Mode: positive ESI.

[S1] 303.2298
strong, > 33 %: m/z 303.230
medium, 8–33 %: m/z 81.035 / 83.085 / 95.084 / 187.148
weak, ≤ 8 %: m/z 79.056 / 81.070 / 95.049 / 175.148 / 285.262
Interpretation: Ion formula C18H32NaO2+; adduct and structure open. Another ion of the same compound would help confirm this. (p = 0.98). Elutes at 433 s.
Peak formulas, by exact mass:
81.070: C6H9+
83.085: C6H11+
95.049: C6H7O+
95.084: C7H11+
175.148: C13H19+
303.230: precursor

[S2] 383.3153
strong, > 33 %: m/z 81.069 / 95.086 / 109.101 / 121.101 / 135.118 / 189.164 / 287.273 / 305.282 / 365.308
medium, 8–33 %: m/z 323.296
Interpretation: Level 3: related to the [M+H]+ ion of Avocadene 1-acetate, C=CCCCCCCCCCCCC(O)CC(O)COC(C)=O, with +C4H6 (+54.0470 Da). That gives C23H42O4 ([M+H]+). Treat the relationship as a lead only. Elutes at 431 s.
Peak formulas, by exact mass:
81.069: C6H9+
95.086: C7H11+
109.101: C8H13+
121.101: C9H13+
189.164: C14H21+
287.273: C21H35+
305.282: C21H37O+

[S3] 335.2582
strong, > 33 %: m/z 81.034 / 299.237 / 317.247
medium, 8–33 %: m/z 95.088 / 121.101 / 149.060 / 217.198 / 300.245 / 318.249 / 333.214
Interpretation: Ion formula C21H35O3+; adduct and structure open. (p = 0.99). Elutes at 334 s.
Peak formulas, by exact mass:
81.034: C5H5O+
121.101: C9H13+
149.060: C9H9O2+
299.237: C21H31O+
300.245: C21H32O+•
317.247: C21H33O2+

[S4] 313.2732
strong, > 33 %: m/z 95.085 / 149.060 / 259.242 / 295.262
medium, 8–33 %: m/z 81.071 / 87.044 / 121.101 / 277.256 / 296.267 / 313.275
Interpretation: Ion formula C19H37O3+; adduct and structure open. (p = 0.95). Elutes at 362 s.
Peak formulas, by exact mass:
87.044: C4H7O2+
95.085: C7H11+
121.101: C9H13+
259.242: C19H31+
295.262: C19H35O2+
313.275: precursor

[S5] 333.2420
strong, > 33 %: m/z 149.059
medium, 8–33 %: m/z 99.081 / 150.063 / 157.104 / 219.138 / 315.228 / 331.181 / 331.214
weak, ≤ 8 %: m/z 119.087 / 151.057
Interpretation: Ion formula C21H33O3+; adduct and structure open. (p = 0.98). Elutes at 337 s.
Peak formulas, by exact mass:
149.059: C9H9O2+
219.138: C14H19O2+

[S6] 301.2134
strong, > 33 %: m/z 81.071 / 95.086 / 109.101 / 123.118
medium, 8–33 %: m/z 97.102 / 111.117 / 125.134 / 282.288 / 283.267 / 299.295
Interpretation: Ion formula C18H30NaO2+; adduct and structure open. Another ion of the same compound would help confirm this. (p = 0.98). Elutes at 411 s.
Peak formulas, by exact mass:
81.071: C6H9+
95.086: C7H11+
109.101: C8H13+
111.117: C8H15+
123.118: C9H15+

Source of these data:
Source: Homo sapiens
Mass spectrometer: maXis
Preparation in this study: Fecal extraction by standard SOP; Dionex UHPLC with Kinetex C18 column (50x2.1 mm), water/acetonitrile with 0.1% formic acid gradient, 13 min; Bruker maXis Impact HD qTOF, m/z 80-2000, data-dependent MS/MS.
Material: feces
Project: Danone fermentation study
